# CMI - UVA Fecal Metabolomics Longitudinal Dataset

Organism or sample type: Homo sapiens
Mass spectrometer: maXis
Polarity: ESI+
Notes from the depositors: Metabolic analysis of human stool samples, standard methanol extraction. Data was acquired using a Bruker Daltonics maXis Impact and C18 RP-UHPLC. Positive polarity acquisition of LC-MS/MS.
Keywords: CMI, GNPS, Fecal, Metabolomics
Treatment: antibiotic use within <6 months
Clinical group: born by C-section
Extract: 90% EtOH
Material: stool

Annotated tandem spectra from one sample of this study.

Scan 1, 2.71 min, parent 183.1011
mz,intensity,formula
183.102,100,C10H15O3+ (precursor)
125.060,100,C7H9O2+ loss of C3H6O
165.091,88,C10H13O2+ loss of H2O
123.080,48,C8H11O+ loss of C2H4O2
153.054,39,C8H9O3+ loss of C2H6
137.097,37,
97.064,32,C6H9O+ loss of C4H6O2
93.070,30,C7H9+ loss of C3H6O3
99.044,17,C5H7O2+ loss of C5H8O
139.039,17,C7H7O3+ loss of C3H8
Annotation: Ion C10H15O3+, likely [M+H]+ of C10H14O3; structure open. Confidence 0.86.

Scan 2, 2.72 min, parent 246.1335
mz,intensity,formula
132.029,100,C4H6NO4+ loss of C7H14O
86.096,31,C5H12N+ loss of C6H8O5
86.023,24,C3H4NO2+ loss of C8H16O3
200.128,12,C10H18NO3+ loss of CH2O2
104.034,7,C3H6NO3+ loss of C8H14O2
246.135,5,C11H20NO5+ (precursor)
102.054,5,C4H8NO2+ loss of C7H12O3
99.080,5,C6H11O+ loss of C5H9NO4
133.031,4,
114.018,3,
Annotation: Ion C11H20NO5+, likely [M+H]+ of C11H19NO5; structure open. Class: Carboxylic acids and derivatives. Confidence 1.00.
Candidates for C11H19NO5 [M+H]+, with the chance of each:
- CCCCCC(=O)CC(NCC(=O)O)C(=O)O (in silico) 0.20
- something else 0.80

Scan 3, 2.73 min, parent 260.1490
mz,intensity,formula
146.045,100,C5H8NO4+ loss of C7H14O
100.039,50,C4H6NO2+ loss of C8H16O3
116.069,30,C5H10NO2+ loss of C7H12O3
214.144,27,C11H20NO3+ loss of CH2O2
120.081,19,C8H10N+ loss of C4H12O5
260.148,17,C12H22NO5+ (precursor)
118.049,8,C4H8NO3+ loss of C8H14O2
123.117,7,C9H15+ loss of C3H7NO5
196.135,6,
147.048,6,
Annotation: Ion C12H22NO5+, likely [M+H]+ of C12H21NO5; structure open. Confidence 0.94.
Candidates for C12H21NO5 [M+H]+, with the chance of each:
- CCCCCC(=O)CC(NC(C)C(=O)O)C(=O)O (in silico) 0.20
- something else 0.80

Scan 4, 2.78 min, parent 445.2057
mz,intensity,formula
265.144,100,C15H21O4+ loss of C6H12O6
151.038,30,
247.132,28,C15H19O3+ loss of C6H14O7
266.146,14,
293.139,13,
123.044,10,
165.056,10,
111.044,10,C6H7O2+
303.088,10,
199.111,9,C14H15O+
Annotation: Level 3: C21H32O10 | [M+H]+ | CC(C=CC1(O)C2(C)COC1(C)CC(OC1OC(CO)C(O)C(O)C1O)C2)=CC(=O)O or isomer

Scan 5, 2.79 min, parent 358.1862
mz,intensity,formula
172.061,100,C7H10NO4+ loss of C10H18O3
174.076,57,C7H12NO4+ loss of C10H16O3
128.070,42,C6H10NO2+
144.066,17,C6H10NO3+
314.194,15,C16H28NO5+ loss of CO2
358.187,14,C17H28NO7+ (precursor)
163.074,11,C10H11O2+ loss of C7H17NO5
312.180,9,C16H26NO5+ loss of CH2O2
82.064,8,C5H8N+
126.054,8,C6H8NO2+
Annotation: The ion is best explained as C17H28NO7+.

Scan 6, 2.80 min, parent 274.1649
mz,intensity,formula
160.060,100,C6H10NO4+ loss of C7H14O
114.054,56,C5H8NO2+ loss of C8H16O3
142.050,44,C6H8NO3+ loss of C7H16O2
274.164,30,C13H24NO5+ (precursor)
86.059,10,C4H8NO+ loss of C9H16O4
112.075,8,C6H10NO+ loss of C7H14O4
161.063,7,
87.044,7,C4H7O2+ loss of C9H17NO3
228.160,6,C12H22NO3+ loss of CH2O2
143.052,4,
Annotation: Ion C13H24NO5+, likely [M+H]+ of C13H23NO5; structure open. Class: Carboxylic acids and derivatives. Confidence 0.99.
Candidates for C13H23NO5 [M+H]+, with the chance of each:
- CCCCCC(=O)CC(NCCCC(=O)O)C(=O)O (in silico) 0.21
- something else 0.79

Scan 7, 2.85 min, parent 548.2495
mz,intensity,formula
445.188,100,C27H27NO5+•
293.139,73,C19H19NO2+•
123.043,72,C7H7O2+
151.038,72,C8H7O3+
303.083,33,
267.157,30,C15H23O4+
139.039,26,C7H7O3+
446.191,23,
213.046,23,
231.054,23,
Annotation: The ion is C28H38NO10+. Confidence 0.92.

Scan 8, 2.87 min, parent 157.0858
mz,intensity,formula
83.086,100,C6H11+ loss of C2H2O3
111.081,19,C7H11O+ loss of CH2O2
87.082,11,
157.086,10,C8H13O3+ (precursor)
132.959,4,
129.094,4,
139.072,4,
84.091,4,
113.963,3,
105.081,3,
Annotation: The ion is C8H13O3+. This ion alone may not settle the call. Confidence 0.98.

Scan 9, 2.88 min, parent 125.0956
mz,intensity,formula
125.096,100,C8H13O+ (precursor)
97.101,35,C7H13+ loss of CO
107.085,30,C8H11+ loss of H2O
81.070,21,C6H9+ loss of C2H4O
79.053,17,C6H7+ loss of C2H6O
83.085,10,C6H11+ loss of C2H2O
83.047,8,
84.088,6,
77.039,4,C6H5+ loss of C2H8O
91.053,3,C7H7+ loss of CH6O
Annotation: The ion is C8H13O+. Confidence 1.00.

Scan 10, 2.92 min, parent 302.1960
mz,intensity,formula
188.092,100,C8H14NO4+ loss of C7H14O
142.086,33,C7H12NO2+ loss of C8H16O3
256.191,30,C14H26NO3+ loss of CH2O2
189.095,10,
160.098,10,
132.028,9,C4H6NO4+ loss of C11H22O
112.111,9,C7H14N+ loss of C8H14O5
96.080,8,C6H10N+
180.101,5,
257.198,4,
Annotation: Ion C15H28NO5+, likely [M+H]+ of C15H27NO5; structure open. Class: Carboxylic acids and derivatives. Confidence 0.96.

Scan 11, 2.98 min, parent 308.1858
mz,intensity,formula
121.064,100,C8H9O+ loss of C9H17NO3
194.081,41,C10H12NO3+ loss of C7H14O
148.075,17,C9H10NO+ loss of C8H16O3
308.187,9,C17H26NO4+ (precursor)
195.082,5,
122.067,5,
103.053,3,
93.070,3,
150.092,2,
91.055,2,
Annotation: Ion C17H26NO4+, likely [M+H]+ of C17H25NO4; structure open. Confidence 0.99.
Candidates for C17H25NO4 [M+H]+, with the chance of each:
- CCCCCC(=O)CC(NCCc1ccc(O)cc1)C(=O)O (in silico) 0.17
- something else 0.83

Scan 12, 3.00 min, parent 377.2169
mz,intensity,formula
189.112,100,C9H17O4+ loss of C9H16O4
171.102,64,C9H15O3+
125.096,32,C8H13O+
97.100,19,C7H13+
83.085,7,C6H11+
190.115,6,
172.105,6,
107.085,4,C8H11+
79.054,3,
153.090,2,
Annotation: The ion is C18H33O8+. Confidence 1.00.

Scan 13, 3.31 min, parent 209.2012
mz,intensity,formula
209.201,100,C13H25N2+ (precursor)
192.175,84,C13H22N+ loss of NH3
138.127,58,C9H16N+ loss of C4H9N
149.060,47,
105.034,16,
122.095,15,C8H12N+ loss of C5H13N
193.176,12,
139.131,4,
136.114,4,
163.147,2,
Annotation: The ion is C13H25N2+. Confidence 0.94.

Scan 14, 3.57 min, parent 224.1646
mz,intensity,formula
134.096,100,C9H12N+ loss of C4H10O2
143.106,91,C8H15O2+ loss of C5H7N
206.153,76,C13H20NO+ loss of H2O
125.096,63,C8H13O+ loss of C5H9NO
224.163,21,C13H22NO2+ (precursor)
135.101,15,
117.071,14,
188.140,12,
144.114,12,
121.085,11,
Annotation: Ion C13H22NO2+, likely [M+H]+ of C13H21NO2; structure open. Confidence 0.94.

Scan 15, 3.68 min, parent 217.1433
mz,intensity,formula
125.096,100,C8H13O+ loss of C3H8O3
217.143,67,C11H21O4+ (precursor)
97.101,42,C7H13+ loss of C4H8O4
153.090,28,C9H13O2+ loss of C2H8O2
135.082,26,
83.085,24,C6H11+ loss of C5H10O4
107.085,19,C8H11+ loss of C3H10O4
171.138,14,C10H19O2+ loss of CH2O2
171.101,12,C9H15O3+ loss of C2H6O
199.132,10,C11H19O3+ loss of H2O
Annotation: The ion is C11H21O4+. Confidence 1.00.

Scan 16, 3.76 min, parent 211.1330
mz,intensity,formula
149.060,100,C9H9O2+ loss of C3H10O
105.033,43,C7H5O+ loss of C5H14O2
193.122,32,C12H17O2+ loss of H2O
211.133,20,C12H19O3+ (precursor)
95.049,16,C6H7O+ loss of C6H12O2
81.069,12,C6H9+ loss of C6H10O3
81.034,11,C5H5O+ loss of C7H14O2
133.100,10,C10H13+ loss of C2H6O3
119.086,9,C9H11+ loss of C3H8O3
83.082,8,
Annotation: The ion is C12H19O3+. Confidence 1.00.

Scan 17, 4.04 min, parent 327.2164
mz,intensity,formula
291.196,100,C18H27O3+ loss of 2 H2O
263.200,51,C17H27O2+ loss of CH2O2 + H2O
273.185,37,C18H25O2+ loss of 3 H2O
121.102,29,C9H13+
255.174,20,C18H23O+ loss of H8O4
93.070,18,C7H9+
81.069,18,C6H9+
292.196,18,
107.083,16,
95.084,14,C7H11+
Annotation: Level 3: related to the [M+H]+ ion of Dehydrocholic acid, CC(CCC(=O)O)C1CCC2C3C(=O)CC4CC(=O)CCC4(C)C3CC(=O)C12C, with -C6H4 (-76.0313 Da). So [M+H]+ of C18H30O5. The scaffold is a hypothesis.

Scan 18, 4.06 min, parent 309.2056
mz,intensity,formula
291.195,100,C18H27O3+ loss of H2O
79.054,75,C6H7+
273.185,69,C18H25O2+ loss of 2 H2O
107.084,58,C8H11+
81.070,52,C6H9+
105.070,48,C8H9+
95.085,48,C7H11+
93.069,46,C7H9+
263.203,43,
121.101,37,C9H13+ loss of C9H16O4
Annotation: The ion is C18H29O4+. Confidence 0.99.

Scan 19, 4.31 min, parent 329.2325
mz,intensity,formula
149.060,100,C9H9O2+ loss of C9H24O3
275.202,40,
98.983,21,
105.032,18,
109.100,16,C8H13+
121.102,14,
171.101,12,C9H15O3+ loss of C9H18O2
293.211,11,C18H29O3+ loss of 2 H2O
97.062,10,
193.121,9,
Annotation: The ion is C18H33O5+. Confidence 0.90.

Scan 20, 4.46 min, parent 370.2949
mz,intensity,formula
370.295,100,C21H40NO4+ (precursor)
85.027,55,C4H5O2+
135.120,10,
311.218,9,
109.099,8,
368.288,6,
83.048,5,C5H7O+
191.169,5,
169.127,4,
134.093,4,
Annotation: The ion is C21H40NO4+. Confidence 0.98.
